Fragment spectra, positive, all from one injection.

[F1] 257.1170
99.044:11[C5H7O2+ loss of C11H10O] 111.081:100[C7H11O+ loss of C9H6O2] 121.101:7 123.081:6 125.096:12 139.112:6 141.091:9[C8H13O2+ loss of C8H4O] 161.096:7[C11H13O+ loss of C5H4O2] 163.112:6 169.065:10[C12H9O+ loss of C4H8O2] 181.123:8 197.060:6[C13H9O2+ loss of C3H8O] 197.097:8[C14H13O+ loss of C2H4O2] 221.154:12
Ion formula C16H17O3+; adduct and structure open. RT = 2.2 min

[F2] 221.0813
105.070:15[C8H9+ loss of C4H4O4] 115.054:3[C9H7+ loss of C3H6O4] 131.049:5[C9H7O+ loss of C3H6O3] 133.065:18[C9H9O+ loss of C3H4O3] 133.101:4 147.044:3[C9H7O2+ loss of C3H6O2] 161.060:22[C10H9O2+ loss of C2H4O2] 161.096:6 163.112:4 179.107:8 189.055:6[C11H9O3+ loss of CH4O] 193.086:5[C11H13O3+ loss of CO] 203.107:4 221.081:100[precursor]
Ion formula C12H13O4+; adduct and structure open. RT = 2.2 min

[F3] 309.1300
85.029:3[C4H5O2+] 98.975:4 99.044:3[C5H7O2+] 116.986:3 158.997:4 177.007:3 219.064:2[C10H12NaO4+ loss of C4H10O2] 234.086:36[C11H15NaO4+•] 235.092:3 251.125:4[C12H20NaO4+ loss of C2H2O2] 267.157:3 278.112:2 291.158:3 309.130:100[precursor]
Likely formula C14H22O6 ([M+Na]+, ion C14H22NaO6+). Likely class: Benzene and substituted derivatives. RT = 2.2 min.
Ranked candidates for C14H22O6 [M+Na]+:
- COc1cc(CCCO)cc(OC)c1OC(CO)CO 0.19
- other 0.81

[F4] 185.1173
71.050:39[C4H7O+ loss of C6H10O2] 81.070:34[C6H9+ loss of C4H8O3] 84.960:50 95.086:15[C7H11+ loss of C3H6O3] 102.970:13 107.086:16[C8H11+ loss of C2H6O3] 109.065:22[C7H9O+ loss of C3H8O2] 121.101:100 123.117:28[C9H15+ loss of CH2O3] 125.060:25[C7H9O2+ loss of C3H8O] 139.112:40[C9H15O+ loss of CH2O2] 149.096:21[C10H13O+ loss of 2 H2O] 167.107:31[C10H15O2+ loss of H2O] 185.117:19[precursor]
Likely formula C10H16O3 ([M+H]+, ion C10H17O3+). RT = 2.2 min

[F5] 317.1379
99.044:11[C5H7O2+] 119.049:11[C8H7O+ loss of C10H14O4] 123.044:11[C7H7O2+ loss of C11H14O3] 137.060:100[C8H9O2+ loss of C10H12O3] 147.044:12[C9H7O2+ loss of C9H14O3] 149.060:34[C9H9O2+ loss of C9H12O3] 151.076:84[C9H11O2+ loss of C9H10O3] 157.065:13[C11H9O+ loss of C7H12O4] 175.076:46[C11H11O2+ loss of C7H10O3] 253.086:13[C16H13O3+ loss of C2H8O2] 253.122:13[C17H17O2+ loss of CH2O2 + H2O] 271.096:33[C16H15O4+ loss of C2H6O] 273.112:16[C16H17O4+ loss of C2H4O] 299.127:16[C18H19O4+ loss of H2O]
Ion formula C18H21O5+; adduct and structure open. RT = 2.2 min

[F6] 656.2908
71.050:61[C4H7O+] 85.029:87[C4H5O2+] 111.044:14[C6H7O2+] 129.055:40[C6H9O3+] 137.060:71[C8H9O2+] 151.075:21[C9H11O2+] 163.075:100[C10H11O2+] 175.075:16[C11H11O2+] 189.091:41[C12H13O2+] 207.102:18[C12H15O3+] 219.101:10[C13H15O3+] 299.127:17[C18H19O4+] 317.139:49[C18H21O5+] 329.137:14[C19H21O5+]
Likely formula C31H42O14 ([M+NH4]+, ion C31H46NO14+). RT = 2.4 min

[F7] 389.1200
131.049:7[C9H7O+] 163.076:5[C10H11O2+] 177.016:5[C7H6NaO4+] 191.143:12[C13H19O+ loss of C5H3NaO7] 192.039:100[C8H9NaO4+•] 193.044:5 389.121:71[precursor]
Likely formula C18H22O8 ([M+Na]+, ion C18H22NaO8+). RT = 2.4 min

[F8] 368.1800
148.051:5[C7H6N3O+] 218.129:43[C12H16N3O+ loss of C5H10O5] 236.140:100[C12H18N3O2+ loss of C5H8O4] 237.143:4
Likely formula C17H25N3O6 ([M+H]+, ion C17H26N3O6+). RT = 2.4 min.
Ranked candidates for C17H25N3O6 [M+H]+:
- CCCCCC(O)c1cnc2ccn(C3OC(CO)C(O)C3O)c(=O)n12 (in silico) 0.15
- other 0.85

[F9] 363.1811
131.049:8[C9H7O+] 133.065:21[C9H9O+] 135.080:7[C9H11O+] 137.060:100[C8H9O2+] 151.076:8[C9H11O2+] 163.076:43[C10H11O2+] 167.070:10[C9H11O3+ loss of C11H16O3] 203.107:6[C13H15O2+ loss of C7H12O4] 363.179:17[precursor]
Ion formula C20H27O6+; adduct and structure open. RT = 2.6 min

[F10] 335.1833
71.049:4[C4H7O+] 99.044:4[C5H7O2+] 127.039:16[C6H7O3+] 127.075:4[C7H11O2+] 131.049:5[C9H7O+] 137.060:3[C8H9O2+ loss of C9H19NaO3] 145.086:7[C7H13O3+ loss of C10H15NaO2] 155.034:13[C7H7O4+ loss of C10H21NaO] 162.068:5[C10H10O2+•] 163.076:6[C10H11O2+ loss of C7H17NaO3] 251.126:3[C12H20NaO4+ loss of C5H8O] 277.140:4[C14H22NaO4+ loss of C3H6O] 317.173:3[C17H26NaO4+ loss of H2O] 335.183:100[precursor]
Likely formula C17H28O5 ([M+Na]+, ion C17H28NaO5+). RT = 2.7 min

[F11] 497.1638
107.049:100[C7H7O+] 108.053:12 133.065:20[C9H9O+] 147.081:9[C10H11O+] 161.096:4[C11H13O+] 187.112:20[C13H15O+] 188.115:5 213.074:5[C8H14NaO5+] 281.154:13[C19H21O2+] 282.157:5 357.116:5[C14H22NaO9+ loss of C7H8O3] 437.141:4[C19H26NaO10+ loss of C2H4O2] 497.164:84[precursor]
Likely formula C21H30O12 ([M+Na]+, ion C21H30NaO12+). RT = 2.8 min

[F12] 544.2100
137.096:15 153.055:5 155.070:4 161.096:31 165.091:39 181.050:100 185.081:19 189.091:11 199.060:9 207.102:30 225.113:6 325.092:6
Not annotated. RT = 2.9 min

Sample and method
Organism: Homo sapiens
Mass spectrometer: Q Exactive
This injection: material: nasal cavity; extract: ethanol-water (9:1); method: C18 positive ESI, Q Exactive; clinical group: healthy
Study: Amerindians UrbanizationGradient
